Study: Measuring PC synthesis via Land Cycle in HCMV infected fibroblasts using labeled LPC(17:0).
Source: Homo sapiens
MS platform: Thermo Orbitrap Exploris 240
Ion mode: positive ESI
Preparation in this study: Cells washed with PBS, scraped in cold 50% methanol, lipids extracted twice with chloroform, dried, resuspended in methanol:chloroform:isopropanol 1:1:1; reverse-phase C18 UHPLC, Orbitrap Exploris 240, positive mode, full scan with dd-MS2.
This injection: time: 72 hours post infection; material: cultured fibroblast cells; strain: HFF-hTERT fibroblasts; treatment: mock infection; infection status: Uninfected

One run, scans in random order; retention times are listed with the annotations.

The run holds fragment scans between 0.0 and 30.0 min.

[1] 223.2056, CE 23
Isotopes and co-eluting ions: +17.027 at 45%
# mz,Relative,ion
223.2057,1.00,C15H27O+ (precursor)
191.1796,0.05,C14H23+ loss of CH4O
167.1430,0.05,C11H19O+ loss of C4H8
202.0890,0.04,
207.0323,0.04,
135.1175,0.03,C10H15+ loss of C5H12O
57.9957,0.03,
181.1593,0.02,C12H21O+ loss of C3H6
191.1060,0.02,
Assignment: Ion formula C15H27O+; adduct and structure open. RT 2.17 min.

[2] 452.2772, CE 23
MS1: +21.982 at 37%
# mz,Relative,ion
311.2584,1.00,C19H35O3+ loss of C2H8NO4P
205.9417,0.48,
173.9216,0.47,
92.9667,0.45,
323.3758,0.44,
Assignment: LPE 16:1, C21H42NO7P, [M+H]+; lysophosphatidylethanolamine by its class-specific fragments. RT 3.98 min.

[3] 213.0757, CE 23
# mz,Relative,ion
139.0027,1.00,
157.0133,0.64,C6H5O5+ loss of C4H8
57.0700,0.32,C4H9+ loss of C6H4O5
197.1674,0.27,
Assignment: Likely formula C10H12O5 ([M+H]+, ion C10H13O5+). Class: Furans. RT 4.20 min.
Structure candidates for C10H12O5 [M+H]+, most likely first: 2-butoxycarbonylfuran-3-carboxylic acid, CCCCOC(=O)c1occc1C(=O)O: 0.08; 3-butoxycarbonylfuran-2-carboxylic acid, CCCCOC(=O)c1ccoc1C(=O)O: 0.03; something else: 0.89

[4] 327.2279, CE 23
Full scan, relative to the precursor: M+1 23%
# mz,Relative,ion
327.2292,1.00,C17H31N2O4+ (precursor)
157.1337,0.93,C8H17N2O+ loss of C9H14O3
309.2179,0.74,C17H29N2O3+ loss of H2O
171.1489,0.64,C9H19N2O+ loss of C8H12O3
140.1069,0.37,C8H14NO+ loss of C9H17NO3
313.0196,0.32,
154.1228,0.30,C9H16NO+ loss of C8H15NO3
269.0635,0.27,
133.0859,0.18,
196.1568,0.15,
87.0957,0.14,
184.9782,0.12,
Assignment: Tentative composition C17H31N2O4+. RT 1.69 min.

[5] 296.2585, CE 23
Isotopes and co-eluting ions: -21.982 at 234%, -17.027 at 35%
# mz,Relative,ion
279.2319,1.00,C18H31O2+ loss of NH3
296.2572,0.56,C18H34NO2+ (precursor)
196.9796,0.42,
271.0529,0.17,
261.2215,0.17,C18H29O+ loss of H2O + NH3
243.2098,0.11,C18H27+ loss of 2 H2O + NH3
253.1405,0.11,
61.0018,0.11,
158.1163,0.10,
178.1243,0.09,
182.0118,0.08,
153.1554,0.08,
231.8506,0.08,
136.8927,0.08,
108.9922,0.08,
Assignment: Ion formula C18H34NO2+; adduct and structure open. RT 1.95 min.

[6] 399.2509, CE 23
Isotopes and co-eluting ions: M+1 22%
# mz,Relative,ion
199.0728,1.00,C6H16O5P+
299.1622,0.85,C12H28O6P+ (piece *OP(=O)(OCCOCCCC)OCCOCCCC)
101.0960,0.31,C6H13O+ (piece *CCOCCCC)
399.2498,0.24,C18H40O7P+ (precursor)
57.0699,0.17,C4H9+ (piece *CCCC)
83.0856,0.14,C6H11+
91.0520,0.09,
375.9863,0.08,
138.0011,0.08,
84.8821,0.08,
52.0742,0.07,
Assignment: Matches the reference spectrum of Tri(butoxyethyl)phosphate. Formula C18H39O7P, ion [M+H]+, structure CCCCOCCOP(=O)(OCCOCCCC)OCCOCCCC. RT 3.35 min.

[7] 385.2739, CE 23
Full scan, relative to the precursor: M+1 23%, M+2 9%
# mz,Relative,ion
385.2738,1.00,C25H37O3+ (precursor)
67.0544,0.11,C5H7+
95.0857,0.11,C7H11+
93.0698,0.08,C7H9+
121.1013,0.07,C9H13+
81.0700,0.07,C6H9+
135.0804,0.05,C9H11O+
248.9033,0.05,
119.0853,0.05,C9H11+
Assignment: Tentative composition C25H37O3+. RT 4.28 min.

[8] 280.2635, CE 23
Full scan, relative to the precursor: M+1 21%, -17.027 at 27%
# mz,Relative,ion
280.2634,1.00,C18H34NO+ (precursor)
263.2368,0.31,C18H31O+ loss of NH3
245.2265,0.28,C18H29+ loss of H2O + NH3
263.1997,0.08,
95.0856,0.08,C7H11+ loss of C11H23NO
149.1321,0.05,C11H17+ loss of C7H17NO
86.9896,0.05,
55.0179,0.05,C3H3O+
83.0856,0.05,C6H11+ loss of C12H23NO
240.7954,0.04,
Assignment: Ion formula C18H34NO+; adduct and structure open. RT 2.01 min.

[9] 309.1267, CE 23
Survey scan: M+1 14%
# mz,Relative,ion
309.1274,1.00,C15H21N2O3S+ (precursor)
174.0584,0.33,C7H12NO2S+ loss of C8H9NO
263.1213,0.08,C14H19N2OS+ loss of CH2O2
290.9111,0.06,
291.2066,0.06,
177.1021,0.05,C10H13N2O+ loss of C5H8O2S
154.1227,0.04,C9H16NO+ loss of C6H5NO2S
140.1071,0.03,C8H14NO+ loss of C7H7NO2S
128.0530,0.02,C6H10NS+ loss of C9H11NO3
136.0758,0.02,C8H10NO+ loss of C7H11NO2S
294.9075,0.02,
276.9867,0.01,
292.1922,0.01,
139.1228,0.01,
156.1023,0.01,
249.0734,0.01,
61.0170,0.01,
135.0858,0.01,
Assignment: Ion formula C15H21N2O3S+; adduct and structure open. RT 1.65 min.

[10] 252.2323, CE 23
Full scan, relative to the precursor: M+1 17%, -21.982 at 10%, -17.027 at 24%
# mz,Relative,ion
252.2318,1.00,C16H30NO+ (precursor)
217.1952,0.29,C16H25+ loss of H2O + NH3
235.2057,0.28,C16H27O+ loss of NH3
95.0856,0.06,C7H11+ loss of C9H19NO
167.8735,0.05,
126.0911,0.05,C7H12NO+ loss of C9H18
103.0640,0.05,
79.8957,0.05,
69.0379,0.05,
81.0947,0.05,
Assignment: Ion formula C16H30NO+; adduct and structure open. RT 2.49 min.
Structure candidates for C16H29NO [M+H]+, most likely first: CC1OC(C)C2(N)CC3CCCCC3(C)CC12C: 0.14; 3-cyclopropyl-1-[3-(oxolan-2-yl)propyl]cyclohexan-1-amine, NC1(CCCC2CCCO2)CCCC(C2CC2)C1: 0.08; something else: 0.78

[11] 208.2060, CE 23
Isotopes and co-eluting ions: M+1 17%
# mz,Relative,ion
208.2059,1.00,C14H26N+ (precursor)
135.1166,0.03,C10H15+ loss of C4H11N
124.1119,0.02,C8H14N+ loss of C6H12
95.0854,0.02,C7H11+ loss of C7H15N
191.1795,0.01,C14H23+ loss of NH3
153.1273,0.01,
152.1432,0.01,C10H18N+ loss of C4H8
85.1011,0.01,C6H13+ loss of C8H13N
83.0853,0.01,C6H11+ loss of C8H15N
125.0961,0.01,
109.1011,0.01,C8H13+ loss of C6H13N
151.1478,0.01,
166.1588,0.01,C11H20N+ loss of C3H6
121.1013,0.01,C9H13+ loss of C5H13N
107.0855,0.01,C8H11+ loss of C6H15N
Assignment: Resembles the [M+H-H2O]+ spectrum of 2,4,7,9-Tetramethyl-5-decyne-4,7-diol (CC(C)CC(C)(O)C#CC(C)(O)CC(C)C, m/z 209.1900); the precursor differs by +HN -O. Ion formula C14H26N+. Probably O replaced by NH (such as acid to amide); the site is not known. The link is tentative. RT 2.28 min.

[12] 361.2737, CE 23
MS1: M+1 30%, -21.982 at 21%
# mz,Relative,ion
361.2737,1.00,C23H37O3+ (precursor)
203.1794,0.16,C15H23+ loss of C8H14O3
203.0834,0.14,
119.0854,0.11,C9H11+
133.1014,0.10,C10H13+
95.0855,0.09,C7H11+
121.1010,0.09,C9H13+
81.0699,0.08,C6H9+
129.0547,0.08,C6H9O3+
79.0543,0.08,C6H7+
67.0543,0.07,C5H7+
93.0698,0.07,C7H9+
131.0854,0.07,C10H11+
91.0541,0.07,C7H7+
109.1011,0.05,C8H13+
117.0696,0.05,C9H9+
269.2256,0.05,C20H29+ loss of C3H8O3
139.1119,0.05,C9H15O+
Assignment: Ion formula C23H37O3+; adduct and structure open. RT 4.28 min.

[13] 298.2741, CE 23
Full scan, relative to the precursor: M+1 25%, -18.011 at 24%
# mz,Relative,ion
298.2743,1.00,C18H36NO2+ (precursor)
263.2371,0.39,C18H31O+ loss of H2O + NH3
281.2477,0.31,C18H33O2+ loss of NH3
245.2265,0.28,C18H29+ loss of 2 H2O + NH3
253.2517,0.16,C17H33O+ loss of CH3NO
179.1431,0.16,
97.1013,0.13,C7H13+
88.0385,0.12,C3H6NO2+
225.8391,0.11,
96.0190,0.10,
95.0854,0.10,C7H11+
147.9096,0.09,
Assignment: Ion formula C18H36NO2+; adduct and structure open. RT 2.12 min.
Structure candidates for C18H32O2 [M+NH4]+, most likely first: 5-(Tetradec-5-en-1-yl)oxolan-2-one, CCCCCCCCC=CCCCCC1CCC(=O)O1: 0.30; 3-methylidene-5-tridecyloxolan-2-one, C=C1CC(CCCCCCCCCCCCC)OC1=O: 0.04; 4-methyl-2-tridecyl-2H-furan-5-one, CCCCCCCCCCCCCC1C=C(C)C(=O)O1: 0.04; something else: 0.62

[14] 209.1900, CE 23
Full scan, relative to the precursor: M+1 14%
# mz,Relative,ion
209.1897,1.00,C14H25O+ (precursor)
153.1273,0.03,C10H17O+ loss of C4H8
125.0960,0.02,C8H13O+ loss of C6H12
95.0854,0.02,C7H11+ loss of C7H14O
135.1167,0.01,C10H15+ loss of C4H10O
191.1794,0.01,C14H23+ loss of H2O
151.1480,0.01,C11H19+ loss of C3H6O
109.1010,0.01,C8H13+ loss of C6H12O
167.1428,0.01,C11H19O+ loss of C3H6
83.0855,0.01,C6H11+ loss of C8H14O
139.1117,0.01,C9H15O+ loss of C5H10
Assignment: Ion formula C14H25O+; adduct and structure open. RT 2.27 min.
Structure candidates, most likely first: 2,4,7,9-Tetramethyl-5-decyne-4,7-diol, CC(C)CC(C)(O)C#CC(C)(O)CC(C)C as [M+H-H2O]+: 0.30; 1,3a,7,7,7a-pentamethyl-3,4,5,6-tetrahydro-1H-inden-2-one, CC1C(=O)CC2(C)CCCC(C)(C)C12C as [M+H]+: 0.06; 2-hexyl-4,4-dimethylcyclohex-2-en-1-one, CCCCCCC1=CC(C)(C)CCC1=O as [M+H]+: 0.03; 3-hexyl-5,5-dimethylcyclohex-2-en-1-one, CCCCCCC1=CC(=O)CC(C)(C)C1 as [M+H]+: 0.03; something else: 0.58

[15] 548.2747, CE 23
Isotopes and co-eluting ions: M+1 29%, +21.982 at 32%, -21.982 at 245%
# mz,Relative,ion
505.2322,1.00,C25H39NaO7P+ loss of C2H5N
548.2745,0.81,C27H44NNaO7P+ (precursor)
184.0732,0.48,
164.0081,0.27,C2H8NNaO4P+
407.2544,0.21,C25H36NaO3+ loss of C2H8NO4P
385.2743,0.07,C25H37O3+ loss of C2H7NNaO4P
120.9662,0.05,
316.0071,0.03,
425.2664,0.03,
412.1854,0.03,
373.0781,0.03,
404.8852,0.03,
Assignment: Ion formula C27H44NNaO7P+; adduct and structure open. RT 4.28 min.

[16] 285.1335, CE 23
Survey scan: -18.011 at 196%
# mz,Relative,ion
267.1225,1.00,C14H19O5+ loss of H2O
285.1311,0.25,C14H21O6+ (precursor)
107.0492,0.15,C7H7O+ loss of C7H14O5
101.0596,0.09,C5H9O2+ loss of C9H12O4
94.8775,0.07,
183.8230,0.07,
110.9191,0.07,
Assignment: Likely formula C14H20O6 ([M+H]+, ion C14H21O6+). RT 1.99 min.
Structure candidates for C14H20O6 [M+H]+, most likely first: O=C(CCc1ccc(O)cc1)OCC(CO)(CO)CO (in silico): 0.21; something else: 0.79

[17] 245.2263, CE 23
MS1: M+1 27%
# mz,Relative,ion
245.2263,1.00,C18H29+ (precursor)
147.1167,0.04,C11H15+ loss of C7H14
175.1482,0.04,C13H19+ loss of C5H10
133.1013,0.03,C10H13+ loss of C8H16
161.1322,0.03,C12H17+ loss of C6H12
149.1324,0.02,C11H17+ loss of C7H12
202.0655,0.02,
163.1481,0.02,C12H19+ loss of C6H10
167.0717,0.01,
104.9797,0.01,
57.9704,0.01,
52.0039,0.01,
68.9137,0.01,
Assignment: Ion formula C18H29+; adduct and structure open. Possibly formed in the source. RT 3.92 min.

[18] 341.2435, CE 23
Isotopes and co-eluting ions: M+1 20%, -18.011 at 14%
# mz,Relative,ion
171.1492,1.00,C9H19N2O+ loss of C9H14O3
341.2432,0.68,C18H33N2O4+ (precursor)
154.1227,0.57,C9H16NO+ loss of C9H17NO3
323.2328,0.50,C18H31N2O3+ loss of H2O
305.2224,0.10,C18H29N2O2+ loss of 2 H2O
157.1333,0.07,C8H17N2O+ loss of C10H16O3
171.1016,0.06,C9H15O3+ loss of C9H18N2O
112.1069,0.05,
Assignment: Likely formula C18H32N2O4 ([M+H]+, ion C18H33N2O4+). RT 1.71 min.

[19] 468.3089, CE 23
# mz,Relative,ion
184.0733,1.00,C5H15NO4P+
468.3071,0.92,C22H47NO7P+ (precursor)
280.2632,0.64,C18H34NO+ loss of C4H13O6P
263.2367,0.47,
104.1069,0.37,C5H14NO+
245.2264,0.23,C18H29+
298.2737,0.20,C18H36NO2+ loss of C4H11O5P
450.2987,0.20,C22H45NO6P+ loss of H2O
147.1164,0.07,C11H15+
59.0146,0.07,
224.1643,0.07,C13H22NO2+
157.8497,0.06,
103.1180,0.06,
Assignment: Ion formula C22H47NO7P+; adduct and structure open. Class: Glycerophospholipids. RT 3.24 min.

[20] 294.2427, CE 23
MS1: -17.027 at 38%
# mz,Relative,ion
277.2160,1.00,C18H29O2+ loss of NH3
294.2420,0.83,C18H32NO2+ (precursor)
179.1434,0.14,C12H19O+ loss of C6H13NO
173.9011,0.09,
259.0072,0.09,
86.0868,0.09,
58.9351,0.09,
237.1601,0.08,
217.8731,0.08,
227.0533,0.07,
162.9654,0.07,
Assignment: Ion formula C18H32NO2+; adduct and structure open. RT 2.19 min.

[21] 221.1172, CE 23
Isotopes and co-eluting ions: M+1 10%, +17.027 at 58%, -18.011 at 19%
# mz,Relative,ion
221.1172,1.00,C13H17O3+ (precursor)
161.0961,0.01,C11H13O+ loss of C2H4O2
203.1063,0.01,C13H15O2+ loss of H2O
179.1069,0.01,C11H15O2+ loss of C2H2O
175.1122,0.01,C12H15O+ loss of CH2O2
Assignment: Ion formula C13H17O3+; adduct and structure open. RT 1.92 min.

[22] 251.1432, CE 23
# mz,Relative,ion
251.1428,1.00,C18H19O+ (precursor)
131.0856,0.30,C10H11+ loss of C8H8O
233.1327,0.22,C18H17+ loss of H2O
105.0699,0.19,C8H9+ loss of C10H10O
135.0804,0.11,C9H11O+ loss of C9H8
233.1900,0.09,
91.0540,0.09,C7H7+ loss of C11H12O
108.9348,0.09,
105.0332,0.09,C7H5O+ loss of C11H14
192.0632,0.09,
233.1188,0.08,
85.1196,0.08,
92.0612,0.08,C7H8+•
82.9099,0.08,
71.0672,0.08,
Assignment: Ion formula C18H19O+; adduct and structure open. RT 2.93 min.

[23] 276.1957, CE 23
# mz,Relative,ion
234.1854,1.00,C15H24NO+ loss of C2H2O
276.1950,0.92,C17H26NO2+ (precursor)
86.9072,0.64,
56.0618,0.60,
72.9950,0.56,
Assignment: Ion formula C17H26NO2+; adduct and structure open. RT 0.70 min.
